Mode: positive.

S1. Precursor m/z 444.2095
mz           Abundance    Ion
81.0343      1            C5H5O+
85.0293      5            C4H5O2+
90.0921      2            C4H12NO+
97.0291      3            C5H5O2+
102.0919     4            C5H12NO+
104.1076     34           C5H14NO+
111.0445     1
127.0395     4            C6H7O3+
134.0197     1
145.0499     1            C6H9O4+
169.0498     3            C8H9O4+
169.9862     3
187.0602     2            C8H11O5+
200.0380     2
264.1452     1            C11H22NO6+ (loss of C6H12O6)
282.1552     30           C11H24NO7+ (loss of C6H10O5)
331.1004     2
444.2082     100          C17H34NO12+ (precursor)
Which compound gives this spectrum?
The ion is C17H34NO12+. Retention time: 21 s.
Chance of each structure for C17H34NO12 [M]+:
  C[N+](C)(C)CCOOCC1OC(OC2(CO)OC(CO)C(O)C2O)C(O)C(O)C1O 0.11
  none of these 0.89

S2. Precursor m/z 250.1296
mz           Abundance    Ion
83.0496      6            C5H7O+ (loss of C5H13NO5)
84.0816      7            C5H10N+ (loss of C5H10O6)
85.0291      9            C4H5O2+ (loss of C6H15NO4)
104.0711     14           C4H10NO2+ (loss of C6H10O4)
111.0446     12           C6H7O2+ (loss of C4H13NO4)
128.0710     5            C6H10NO2+ (loss of C4H10O4)
129.0547     10           C6H9O3+ (loss of C4H11NO3)
131.0582     8
134.0330     12
136.0487     5
150.0915     10           C9H12NO+ (loss of CH8O5)
168.1022     26           C9H14NO2+ (loss of CH6O4)
186.1128     95           C9H16NO3+ (loss of CH2O2 + H2O)
196.0971     9            C10H14NO3+ (loss of 3 H2O)
204.1235     29           C9H18NO4+ (loss of CH2O2)
214.1077     69           C10H16NO4+ (loss of 2 H2O)
232.1183     100          C10H18NO5+ (loss of H2O)
250.1296     11           C10H20NO6+ (precursor)
What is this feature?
C10H20NO6+; most likely C10H19NO6 as [M+H]+. No structure assigned. Class: Carboxylic acids and derivatives. Retention time: 25 s.
Chance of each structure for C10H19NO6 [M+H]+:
  CC(C)C(NCC1(O)OCC(O)C1O)C(=O)O (in silico) 0.14
  CC(C)C(NCC(=O)C(O)C(O)CO)C(=O)O 0.13
  O=C(O)CCCCNCC1(O)OCC(O)C1O 0.04
  none of these 0.69

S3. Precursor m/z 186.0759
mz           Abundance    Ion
84.0451      19           C4H6NO+ (loss of C4H6O3)
84.9604      82
96.0450      21           C5H6NO+ (loss of C3H6O3)
97.0290      13           C5H5O2+ (loss of C3H7NO2)
98.0606      22           C5H8NO+ (loss of C3H4O3)
98.9871      25
102.9707     12
116.9976     29
126.0553     68           C6H8NO2+ (loss of C2H4O2)
127.0393     11           C6H7O3+ (loss of C2H5NO)
128.0710     30           C6H10NO2+ (loss of C2H2O2)
135.0080     20
138.0552     100          C7H8NO2+ (loss of CH4O2)
144.0658     59           C6H10NO3+ (loss of C2H2O)
144.9924     19
163.0029     47
168.0657     18           C8H10NO3+ (loss of H2O)
186.0761     31           C8H12NO4+ (precursor)
What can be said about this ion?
The ion is C8H12NO4+. May be an in-source fragment. Retention time: 26 s.

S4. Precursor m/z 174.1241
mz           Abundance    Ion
84.0449      1
86.0607      4            C4H8NO+ (loss of C3H8N2O)
86.0970      1            C5H12N+ (loss of C2H4N2O2)
87.0447      20           C4H7O2+ (loss of C3H9N3)
88.0397      1            C3H6NO2+ (loss of C4H10N2)
88.0876      3            C3H10N3+ (loss of C4H6O2)
104.0712     12           C4H10NO2+ (loss of C3H6N2)
113.9638     1
114.0557     1            C5H8NO2+ (loss of C2H8N2)
125.0715     3            C6H9N2O+ (loss of CH7NO)
128.0707     1            C6H10NO2+ (loss of CH6N2)
130.0502     1
143.0817     4            C6H11N2O2+ (loss of CH5N)
148.9773     1
156.0656     1
174.1240     100          C7H16N3O2+ (precursor)
What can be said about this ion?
C7H16N3O2+; most likely C7H15N3O2 as [M+H]+. No structure assigned. Retention time: 38 s.
Chance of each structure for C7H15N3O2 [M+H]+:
  CN=C(NC)NCCCC(=O)O (in silico) 0.23
  none of these 0.77

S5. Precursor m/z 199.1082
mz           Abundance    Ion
84.0450      2            C4H6NO+ (loss of C5H9NO2)
84.0813      1            C5H10N+ (loss of C4H5NO3)
95.0863      1            C7H11+ (loss of C2H4N2O3)
100.0398     6            C4H6NO2+ (loss of C5H9NO)
100.0761     2            C5H10NO+ (loss of C4H5NO2)
102.0911     1            C5H12NO+ (loss of C4H3NO2)
121.0656     1            C8H9O+ (loss of CH6N2O2)
135.0804     1
139.0868     5            C7H11N2O+ (loss of C2H4O2)
153.0667     1            C7H9N2O2+ (loss of C2H6O)
153.1025     26           C8H13N2O+ (loss of CH2O2)
153.1398     1
157.0606     2            C6H9N2O3+ (loss of C3H6)
171.1132     22           C8H15N2O2+ (loss of CO)
181.0612     2
181.0974     14           C9H13N2O2+ (loss of H2O)
181.1337     4
199.1081     100          C9H15N2O3+ (precursor)
What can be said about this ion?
The ion is C9H15N2O3+. Class: Carboxylic acids and derivatives. Retention time: 39 s.

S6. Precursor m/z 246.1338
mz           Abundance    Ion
86.0972      22           C5H12N+ (loss of C6H8O5)
87.0322      9
88.0400      4            C3H6NO2+ (loss of C8H14O3)
98.0969      6            C6H12N+ (loss of C5H8O5)
99.0444      4
114.0557     7            C5H8NO2+ (loss of C6H12O3)
131.0581     18
154.0504     6
164.1069     6            C10H14NO+ (loss of CH6O4)
182.1179     27           C10H16NO2+ (loss of CH2O2 + H2O)
183.1133     4
188.0926     5            C8H14NO4+ (loss of C3H6O)
190.0708     6            C7H12NO5+ (loss of C4H8)
200.1284     100          C10H18NO3+ (loss of CH2O2)
210.1125     10           C11H16NO3+ (loss of 2 H2O)
218.1386     13           C10H20NO4+ (loss of CO)
228.1234     59           C11H18NO4+ (loss of H2O)
246.1343     35           C11H20NO5+ (precursor)
Which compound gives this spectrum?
The ion is C11H20NO5+. Retention time: 41 s.

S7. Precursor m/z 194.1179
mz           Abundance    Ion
83.0499      4            C5H7O+ (loss of C6H9NO)
94.0658      69           C6H8N+ (loss of C5H8O2)
101.0604     27           C5H9O2+ (loss of C6H7N)
135.0446     9            C8H7O2+ (loss of C3H9N)
141.9709     2
142.9788     2
148.0761     2
170.9734     5
188.9257     2
194.1181     100          C11H16NO2+ (precursor)
Identity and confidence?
The ion is C11H16NO2+. Retention time: 42 s.
Chance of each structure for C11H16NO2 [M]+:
  5-(2-methylpyridin-1-ium-1-yl)pentanoic acid, Cc1cccc[n+]1CCCCC(=O)O 0.30
  5-(4-methylpyridin-1-ium-1-yl)pentanoic acid, Cc1cc[n+](CCCCC(=O)O)cc1 0.22
  Cc1ccc[n+](CCCCC(=O)O)c1 (in silico) 0.04
  none of these 0.44

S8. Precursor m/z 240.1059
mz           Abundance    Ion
87.0270      12           C4H7S+ (loss of C8H11NO2)
108.0814     14           C7H10N+ (loss of C5H8O2S)
133.0321     100          C5H9O2S+ (loss of C7H9N)
240.1055     33           C12H18NO2S+ (precursor)
Identity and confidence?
C12H18NO2S+; most likely C12H17NO2S as [M+H]+. No structure assigned. Class: Carboxylic acids and derivatives. Retention time: 181 s.

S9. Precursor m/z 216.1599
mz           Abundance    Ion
81.0705      6            C6H9+ (loss of C5H13NO3)
82.0656      4
84.0451      8            C4H6NO+ (loss of C7H16O2)
85.0655      7            C5H9O+ (loss of C6H13NO2)
95.0861      5            C7H11+ (loss of C4H11NO3)
98.0603      4            C5H8NO+ (loss of C6H14O2)
121.1014     4
122.0608     6
125.0963     4            C8H13O+ (loss of C3H9NO2)
135.1170     11           C10H15+ (loss of CH7NO3)
152.1433     9            C10H18N+ (loss of CH2O2 + H2O)
153.1281     9            C10H17O+ (loss of CH5NO2)
162.1280     7            C11H16N+ (loss of 3 H2O)
163.1126     6            C11H15O+ (loss of 2 H2O + NH3)
168.0658     14
180.1384     39           C11H18NO+ (loss of 2 H2O)
198.1491     100          C11H20NO2+ (loss of H2O)
216.1594     57           C11H22NO3+ (precursor)
What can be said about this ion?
C11H22NO3+; most likely C11H21NO3 as [M+H]+. No structure assigned. Retention time: 209 s.

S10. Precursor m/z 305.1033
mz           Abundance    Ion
77.9056      3
90.9774      20
95.0861      2
116.0070     2
207.1351     2
223.1310     6            C11H20NaO3+ (loss of H2O3S)
287.0925     100          C11H20NaO5S+ (loss of H2O)
287.2004     6
305.1030     64           C11H22NaO6S+ (precursor)
What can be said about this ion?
C11H22NaO6S+; most likely C11H22O6S as [M+Na]+. No structure assigned. Retention time: 210 s.

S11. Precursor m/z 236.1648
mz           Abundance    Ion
83.0498      3            C5H7O+ (loss of C9H15NO)
84.9602      3
93.0581      1
101.0602     16           C5H9O2+ (loss of C9H13N)
123.0556     4
136.1124     53           C9H14N+ (loss of C5H8O2)
212.9465     3
230.9570     2
236.1647     100          C14H22NO2+ (precursor)
What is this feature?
The ion is C14H22NO2+. Retention time: 219 s.

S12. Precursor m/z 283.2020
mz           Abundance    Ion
82.0658      84           C5H8N+
84.0815      100          C5H10N+ (loss of C10H17NO3)
98.0607      9            C5H8NO+ (loss of C10H19NO2)
130.0867     33           C6H12NO2+ (loss of C9H15NO)
136.0758     4
154.1227     13           C9H16NO+ (loss of C6H11NO2)
156.1385     7            C9H18NO+ (loss of C6H9NO2)
168.1393     3
172.9595     2
192.1750     3
202.1597     12           C14H20N+ (loss of CH7NO3)
209.0784     3
219.1859     46           C14H23N2+ (loss of CH2O2 + H2O)
237.1964     71           C14H25N2O+ (loss of CH2O2)
237.2210     2
265.1030     3
283.2014     71           C15H27N2O3+ (precursor)
Best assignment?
The ion is C15H27N2O3+. Retention time: 231 s.

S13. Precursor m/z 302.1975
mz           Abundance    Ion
83.0498      3            C5H7O+
84.0814      5            C5H10N+
100.0763     8            C5H10NO+
101.0603     10           C5H9O2+
112.0762     43           C6H10NO+ (loss of C9H18O4)
121.1014     3            C9H13+ (loss of C6H15NO5)
140.0709     35           C7H10NO2+ (loss of C8H18O3)
149.0963     3            C10H13O+ (loss of C5H15NO4)
166.1226     5            C10H16NO+ (loss of C5H12O4)
184.1337     12           C10H18NO2+ (loss of C5H10O3)
202.1440     3            C10H20NO3+ (loss of C5H8O2)
237.9084     2
238.1810     5            C14H24NO2+ (loss of CH2O2 + H2O)
248.1642     2
266.1755     28           C15H24NO3+ (loss of 2 H2O)
284.1894     2
284.2234     3
302.1971     100          C15H28NO5+ (precursor)
What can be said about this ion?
C15H28NO5+; most likely C15H27NO5 as [M+H]+. No structure assigned. Retention time: 231 s.

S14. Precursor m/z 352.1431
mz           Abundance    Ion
97.1017      28           C7H13+
107.0861     7            C8H11+
125.0966     35           C8H13O+
136.0429     100          C4H10NO2S+
152.1063     7
170.1175     27           C9H16NO2+ (loss of C5H10O5S)
171.1019     7            C9H15O3+ (loss of C5H11NO4S)
182.0485     89           C5H12NO4S+ (loss of C9H14O3)
189.1123     27           C9H17O4+ (loss of C5H9NO3S)
208.1327     7
216.1384     8
226.1440     64           C12H20NO3+ (loss of C2H6O4S)
234.1489     7
251.0957     5            C10H19O5S+ (loss of C4H7NO2)
288.1265     57           C13H22NO4S+ (loss of CH2O2 + H2O)
306.1353     10
316.1216     14           C14H22NO5S+ (loss of 2 H2O)
334.1319     41           C14H24NO6S+ (loss of H2O)
Identity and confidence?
C14H26NO7S+; most likely C14H25NO7S as [M+H]+. No structure assigned. Retention time: 252 s.
Chance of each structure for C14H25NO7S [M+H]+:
  CS(=O)(=O)CCC(NC(=O)CCCCCCCC(=O)O)C(=O)O (in silico) 0.22
  none of these 0.78

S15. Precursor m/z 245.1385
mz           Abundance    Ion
79.0549      14           C6H7+ (loss of C6H14O5)
81.0705      14           C6H9+ (loss of C6H12O5)
93.0705      20           C7H9+ (loss of C5H12O5)
95.0861      10           C7H11+ (loss of C5H10O5)
107.0860     10           C8H11+ (loss of C4H10O5)
111.1173     12           C8H15+ (loss of C4H6O5)
119.0859     9            C9H11+ (loss of C3H10O5)
121.1015     74           C9H13+ (loss of C3H8O5)
135.1170     29           C10H15+ (loss of C2H6O5)
139.1119     33           C9H15O+ (loss of C3H6O4)
145.1013     19           C11H13+ (loss of CH8O5)
149.0961     6            C10H13O+ (loss of C2H8O4)
163.1118     45           C11H15O+ (loss of CH6O4)
181.1225     17           C11H17O2+ (loss of CH2O2 + H2O)
185.1174     19           C10H17O3+ (loss of C2H4O2)
191.1070     8            C12H15O2+ (loss of 3 H2O)
227.1278     41           C12H19O4+ (loss of H2O)
245.1386     100          C12H21O5+ (precursor)
Best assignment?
C12H21O5+; most likely C12H20O5 as [M+H]+. No structure assigned. Retention time: 257 s.
Chance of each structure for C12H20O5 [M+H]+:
  Pandangolide 1a, CC1CCCCCC(O)C(=O)C(O)CC(=O)O1 0.09
  6-[5-(carboxymethyl)oxolan-2-yl]hexanoic acid, O=C(O)CCCCCC1CCC(CC(=O)O)O1 0.05
  O=C(O)CCCCCCCC1OC(=O)CC1O 0.03
  none of these 0.83

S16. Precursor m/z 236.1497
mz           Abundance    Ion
109.1017     26           C8H13+ (loss of C2H9NO5)
119.0862     2
137.0963     3
155.1068     41           C9H15O2+ (loss of CH7NO3)
159.0653     2
173.1175     100          C9H17O3+ (loss of CH5NO2)
183.1011     2
201.1122     10           C10H17O4+ (loss of H2O + NH3)
219.1221     3
What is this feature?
The ion is C10H22NO5+. Retention time: 264 s.

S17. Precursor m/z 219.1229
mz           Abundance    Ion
81.0706      2
95.0861      4
109.1017     72           C8H13+ (loss of C2H6O5)
111.0808     2
119.0859     7            C9H11+ (loss of CH8O5)
137.0964     5            C9H13O+ (loss of CH6O4)
155.1068     35           C9H15O2+ (loss of CH2O2 + H2O)
173.1175     100          C9H17O3+ (loss of CH2O2)
Which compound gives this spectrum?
C10H19O5+; most likely C10H18O5 as [M+H]+. No structure assigned. Retention time: 265 s.
Chance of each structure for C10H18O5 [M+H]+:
  2-Hydroxydecanedioic acid, O=C(O)CCCCCCCC(O)C(=O)O 0.44
  none of these 0.56

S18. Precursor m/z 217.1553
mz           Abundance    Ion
79.0548      6            C6H7+ (loss of C4H14N2O3)
80.9484      4
81.0705      5            C6H9+ (loss of C4H12N2O3)
83.0498      6            C5H7O+ (loss of C5H14N2O2)
85.0403      53           C3H5N2O+ (loss of C7H16O2)
87.0559      29           C3H7N2O+ (loss of C7H14O2)
99.0811      16           C6H11O+ (loss of C4H10N2O2)
103.0510     5            C3H7N2O2+ (loss of C7H14O)
107.0861     13           C8H11+ (loss of C2H10N2O3)
114.1281     27           C7H16N+ (loss of C3H5NO3)
117.0666     6
124.1125     6            C8H14N+ (loss of C2H7NO3)
125.0965     11           C8H13O+ (loss of C2H8N2O2)
142.1230     67           C8H16NO+ (loss of C2H5NO2)
157.1227     22           C9H17O2+ (loss of CH4N2O)
168.1024     8            C9H14NO2+ (loss of CH7NO)
185.1289     8            C9H17N2O2+ (loss of CH4O)
217.1550     100          C10H21N2O3+ (precursor)
Identity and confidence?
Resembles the [M+NH4]+ spectrum of prima-1 (O=C1C2CCN(CC2)C1(CO)CO, m/z 203.1390); the precursor differs by +CH2. Ion C10H21N2O3+, neutral C10H17NO3. The scaffold is a hypothesis. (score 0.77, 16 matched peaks). Retention time: 266 s.

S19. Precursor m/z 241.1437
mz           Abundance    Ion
79.0548      16           C6H7+ (loss of C7H14O4)
81.0706      26           C6H9+ (loss of C7H12O4)
91.0548      16           C7H7+ (loss of C6H14O4)
97.0654      18           C6H9O+ (loss of C7H12O3)
107.0496     25           C7H7O+ (loss of C6H14O3)
111.0444     24           C6H7O2+ (loss of C7H14O2)
121.0651     60           C8H9O+ (loss of C5H12O3)
135.1167     16           C10H15+ (loss of C3H6O4)
145.1014     29           C11H13+ (loss of C2H8O4)
159.1171     44           C12H15+ (loss of CH6O4)
167.1433     21           C11H19O+ (loss of C2H2O3)
169.1015     29           C13H13+ (loss of H8O4)
177.1276     52           C12H17O+ (loss of CH2O2 + H2O)
187.1120     54           C13H15O+ (loss of 3 H2O)
195.1378     25           C12H19O2+ (loss of CH2O2)
205.1225     100          C13H17O2+ (loss of 2 H2O)
223.1328     37           C13H19O3+ (loss of H2O)
241.1432     55           C13H21O4+ (precursor)
Annotation?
C13H21O4+; most likely C13H20O4 as [M+H]+. No structure assigned. Retention time: 270 s.

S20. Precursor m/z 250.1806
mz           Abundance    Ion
77.9072      1
83.0499      3            C5H7O+ (loss of C10H17NO)
101.0603     16           C5H9O2+ (loss of C10H15N)
150.1280     49           C10H16N+ (loss of C5H8O2)
203.9388     2
208.9438     2
209.1148     1
226.9548     2
250.1805     100          C15H24NO2+ (precursor)
Which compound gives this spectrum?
The ion is C15H24NO2+. Retention time: 274 s.

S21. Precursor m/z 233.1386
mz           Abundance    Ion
81.0706      6            C6H9+ (loss of C5H12O5)
83.0499      3            C5H7O+ (loss of C6H14O4)
91.0549      19           C7H7+ (loss of C4H14O5)
93.0704      7            C7H9+ (loss of C4H12O5)
105.0705     10           C8H9+ (loss of C3H12O5)
107.0861     15           C8H11+ (loss of C3H10O5)
109.1017     28           C8H13+ (loss of C3H8O5)
119.0861     5            C9H11+ (loss of C2H10O5)
123.1172     5            C9H15+ (loss of C2H6O5)
133.1015     100          C10H13+ (loss of CH8O5)
143.0859     5
151.1120     73           C10H15O+ (loss of CH6O4)
161.0963     20           C11H13O+ (loss of H8O4)
169.1225     14           C10H17O2+ (loss of CH2O2 + H2O)
179.1069     26           C11H15O2+ (loss of 3 H2O)
197.1176     11           C11H17O3+ (loss of 2 H2O)
215.0889     3
215.1281     46           C11H19O4+ (loss of H2O)
Annotation?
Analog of Hydroxysebacic acid (O=C(O)CCCCCCC(O)CC(=O)O); mass difference +14.0157, +CH2. Likely C11H20O5, observed as [M+H]+. Most simply one more CH2 (methylated form or homolog), position undetermined. The formula is firmer than the structure. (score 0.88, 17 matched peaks). Retention time: 285 s.

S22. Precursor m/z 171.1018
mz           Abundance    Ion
79.0550      21           C6H7+ (loss of C3H8O3)
81.0706      19           C6H9+ (loss of C3H6O3)
83.0499      6            C5H7O+ (loss of C4H8O2)
83.0862      57           C6H11+ (loss of C3H4O3)
88.9532      34
89.0716      4
91.0551      3
93.0704      10           C7H9+ (loss of C2H6O3)
97.1018      100          C7H13+ (loss of C2H2O3)
100.1126     30
101.0966     3
106.9635     5
107.0860     24           C8H11+ (loss of CH2O2 + H2O)
111.0809     8            C7H11O+ (loss of C2H4O2)
125.0964     32           C8H13O+ (loss of CH2O2)
135.0808     4
142.1467     9
153.0913     2
Annotation?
The ion is C9H15O3+. Retention time: 291 s.
Chance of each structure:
  Azelaic acid, O=C(O)CCCCCCCC(=O)O as [M+H-H2O]+ 0.21
  oxecane-2,10-dione, O=C1CCCCCCCC(=O)O1 as [M+H]+ 0.06
  none of these 0.73

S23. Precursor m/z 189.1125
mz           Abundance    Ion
79.0549      7            C6H7+ (loss of C3H10O4)
81.0706      9            C6H9+ (loss of C3H8O4)
83.0863      29           C6H11+ (loss of C3H6O4)
93.0706      4            C7H9+ (loss of C2H8O4)
97.1018      97           C7H13+ (loss of C2H4O4)
107.0860     21           C8H11+ (loss of CH6O4)
111.0809     3            C7H11O+ (loss of C2H6O3)
125.0965     100          C8H13O+ (loss of CH2O2 + H2O)
135.0807     7            C9H11O+ (loss of 3 H2O)
143.1069     4            C8H15O2+ (loss of CH2O2)
153.0912     5            C9H13O2+ (loss of 2 H2O)
171.0628     3
171.1019     6            C9H15O3+ (loss of H2O)
189.1126     42           C9H17O4+ (precursor)
What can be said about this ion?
Azelaic acid, C9H16O4, [M+H]+, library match (level 2). SMILES C(CCCCCCC(=O)O)C(=O)O. Retention time: 292 s.

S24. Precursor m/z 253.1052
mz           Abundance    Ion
81.0707      2
91.9208      3
93.0703      3            C7H9+ (loss of C4H9NaO5)
95.1241      2
111.0809     10           C7H11O+ (loss of C4H7NaO4)
131.8902     3
193.0836     59           C9H14NaO3+ (loss of C2H4O2)
193.1204     4
207.1382     4
225.0883     8
235.1338     5
235.1803     4
253.1050     100          C11H18NaO5+ (precursor)
What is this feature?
C11H18NaO5+; most likely C11H18O5 as [M+Na]+. No structure assigned. Retention time: 294 s.

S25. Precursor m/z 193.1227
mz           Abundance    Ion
79.0551      10           C6H7+ (loss of C6H10O2)
81.0706      15           C6H9+ (loss of C6H8O2)
91.0549      27           C7H7+ (loss of C5H10O2)
93.0704      13           C7H9+ (loss of C5H8O2)
97.0653      13           C6H9O+ (loss of C6H8O)
105.0705     21           C8H9+ (loss of C4H8O2)
107.0862     9            C8H11+ (loss of C4H6O2)
109.0653     17           C7H9O+ (loss of C5H8O)
119.0860     31           C9H11+ (loss of C3H6O2)
129.0703     11           C10H9+ (loss of C2H8O2)
131.0859     10           C10H11+ (loss of C2H6O2)
133.1015     24           C10H13+ (loss of C2H4O2)
147.1171     100          C11H15+ (loss of CH2O2)
149.0967     16           C10H13O+ (loss of C2H4O)
157.1015     54           C12H13+ (loss of 2 H2O)
165.1282     11           C11H17O+ (loss of CO)
175.1121     76           C12H15O+ (loss of H2O)
193.1227     68           C12H17O2+ (precursor)
Identity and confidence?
The ion is C12H17O2+. May be an in-source fragment. Retention time: 300 s.

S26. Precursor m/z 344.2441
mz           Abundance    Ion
93.0708      4            C7H9+
95.0862      3            C7H11+
97.1017      4            C7H13+
107.0860     4            C8H11+
121.1015     3            C9H13+
123.0807     3            C8H11O+
124.1127     4            C8H14N+
125.0963     7            C8H13O+
170.1180     8            C9H16NO2+ (loss of C9H18O3)
189.1125     6            C9H17O4+ (loss of C9H17NO)
262.2170     3            C17H28NO+ (loss of CH6O4)
272.2016     5            C18H26NO+ (loss of H8O4)
280.2281     3            C17H30NO2+ (loss of CH2O2 + H2O)
290.2116     19           C18H28NO2+ (loss of 3 H2O)
291.1955     4            C18H27O3+ (loss of 2 H2O + NH3)
308.2221     32           C18H30NO3+ (loss of 2 H2O)
326.2326     16           C18H32NO4+ (loss of H2O)
344.2434     100          C18H34NO5+ (precursor)
Annotation?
The ion is C18H34NO5+. Retention time: 314 s.

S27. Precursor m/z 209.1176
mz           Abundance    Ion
81.0706      18           C6H9+ (loss of C6H8O3)
83.0499      56           C5H7O+ (loss of C7H10O2)
84.9604      98
85.9638      17
93.0705      24           C7H9+ (loss of C5H8O3)
107.0863     16           C8H11+ (loss of C4H6O3)
111.0445     100          C6H7O2+ (loss of C6H10O)
111.0809     38           C7H11O+ (loss of C5H6O2)
135.1170     22           C10H15+ (loss of C2H2O3)
143.9971     21
145.1014     21           C11H13+ (loss of CH2O2 + H2O)
149.0962     18           C10H13O+ (loss of C2H4O2)
153.1277     29           C10H17O+ (loss of C2O2)
163.1120     47           C11H15O+ (loss of CH2O2)
173.0964     15           C12H13O+ (loss of 2 H2O)
181.1223     26           C11H17O2+ (loss of CO)
191.1068     40           C12H15O2+ (loss of H2O)
209.1169     38           C12H17O3+ (precursor)
Best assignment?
The ion is C12H17O3+. May be an in-source fragment. Retention time: 317 s.

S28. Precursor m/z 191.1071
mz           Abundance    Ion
79.0549      10           C6H7+ (loss of C6H8O2)
81.0706      10           C6H9+ (loss of C6H6O2)
91.0548      10           C7H7+ (loss of C5H8O2)
93.0706      14           C7H9+ (loss of C5H6O2)
107.0861     19           C8H11+ (loss of C4H4O2)
117.0704     9            C9H9+ (loss of C3H6O2)
119.0860     12           C9H11+ (loss of C3H4O2)
121.1015     20           C9H13+ (loss of C3H2O2)
131.0858     24           C10H11+ (loss of C2H4O2)
135.1172     18           C10H15+ (loss of C2O2)
145.1014     41           C11H13+ (loss of CH2O2)
147.1170     14           C11H15+ (loss of CO2)
149.0961     15           C10H13O+ (loss of C2H2O)
155.0862     8            C12H11+ (loss of 2 H2O)
163.1120     100          C11H15O+ (loss of CO)
173.0963     44           C12H13O+ (loss of H2O)
181.1227     8
191.1068     91           C12H15O2+ (precursor)
Identity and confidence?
The ion is C12H15O2+. May be an in-source fragment. Retention time: 317 s.

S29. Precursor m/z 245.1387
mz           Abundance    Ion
83.0499      12           C5H7O+ (loss of C7H14O4)
93.0705      7            C7H9+ (loss of C5H12O5)
107.0860     7            C8H11+ (loss of C4H10O5)
109.1017     19           C8H13+ (loss of C4H8O5)
111.0445     75           C6H7O2+ (loss of C6H14O3)
111.0810     17           C7H11O+ (loss of C5H10O4)
121.1019     12           C9H13+ (loss of C3H8O5)
135.1171     17           C10H15+ (loss of C2H6O5)
145.1015     18           C11H13+ (loss of CH8O5)
147.1171     9            C11H15+ (loss of CH6O5)
149.0964     8            C10H13O+ (loss of C2H8O4)
153.1277     32           C10H17O+ (loss of C2H4O4)
163.1119     79           C11H15O+ (loss of CH6O4)
173.0963     18           C12H13O+ (loss of H8O4)
181.1225     90           C11H17O2+ (loss of CH2O2 + H2O)
191.1068     100          C12H15O2+ (loss of 3 H2O)
209.1175     18           C12H17O3+ (loss of 2 H2O)
227.1279     65           C12H19O4+ (loss of H2O)
Which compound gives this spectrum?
C12H21O5+; most likely C12H20O5 as [M+H]+. No structure assigned. Retention time: 318 s.
Chance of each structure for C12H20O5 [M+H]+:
  4-Oxododecanedioic acid, O=C(O)CCCCCCCC(=O)CCC(=O)O 0.18
  none of these 0.82

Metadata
Organism or sample type: Mus musculus
MS platform: Q Exactive
Health: healthy
Method: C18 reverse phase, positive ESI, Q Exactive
Material: feces
Extract: methanol-water (4:1)
Title: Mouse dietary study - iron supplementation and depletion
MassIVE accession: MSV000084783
